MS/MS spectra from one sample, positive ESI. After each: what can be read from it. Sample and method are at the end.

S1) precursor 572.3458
572.3458=93[precursor]  550.2585=61  473.2776=484[C25H37N4O5+ (C5H9NO lost)]  376.2241=208[C20H30N3O4+ (C10H16N2O2 lost)]  316.8330=58  245.1290=110[C14H17N2O2+]  217.1336=86[C13H17N2O+]  197.1290=252[C10H17N2O2+]  169.1338=265[C9H17N2O+]  126.0557=79[C6H8NO2+]  123.8663=56  120.0813=75[C8H10N+]  72.0816=193[C4H10N+]  70.0660=1000[C4H8N+]
Result: C30H46N5O6+; most likely C30H45N5O6 as [M+H]+. No structure assigned. Likely class: Polypeptides. (p = 0.93). Retention time: 12.8 min.
Chance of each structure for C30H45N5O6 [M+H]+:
  CC(C)CC(NC(=O)C(Cc1ccccc1)NC(=O)C1CCCN1C(=O)C1CCCN1C(=O)C(N)C(C)C)C(=O)O: 60%
  something else: 40%

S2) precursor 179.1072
179.1072=342[precursor]  161.0965=281[C11H13O+ (H2O lost)]  151.0758=294[C9H11O2+ (C2H4 lost)]  150.9693=75  137.0965=61[C9H13O+ (C2H2O lost)]  133.0652=1000[C9H9O+ (C2H6O lost)]  133.0350=152  132.9586=58  119.0195=75  109.0654=204[C7H9O+ (C4H6O lost)]  107.0498=43[C7H7O+ (C4H8O lost)]  105.0705=433[C8H9+ (C3H6O2 lost)]  104.9640=56  57.0344=147[C3H5O+ (C8H10O lost)]
Result: C11H15O2+; most likely C11H14O2 as [M+H]+. No structure assigned. (p = 0.96). Retention time: 12.8 min.

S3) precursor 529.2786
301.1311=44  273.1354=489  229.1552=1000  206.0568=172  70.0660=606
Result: No confident match or formula. Retention time: 12.9 min.

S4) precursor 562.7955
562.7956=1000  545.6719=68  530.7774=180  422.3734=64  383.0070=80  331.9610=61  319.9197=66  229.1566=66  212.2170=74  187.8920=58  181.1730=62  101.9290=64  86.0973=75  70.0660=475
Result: Not annotated. Retention time: 12.8 min.

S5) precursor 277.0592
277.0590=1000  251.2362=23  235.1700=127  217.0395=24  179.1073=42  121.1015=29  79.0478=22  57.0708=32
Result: Unknown. Retention time: 12.9 min.

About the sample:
Species: Pseudomonas fluorescens
MS platform: Q Exactive
Preparation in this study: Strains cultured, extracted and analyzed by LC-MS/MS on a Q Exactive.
Sample metadata: strain: PgKB31
Data set: Tiny Earth JGI strains Batch 1
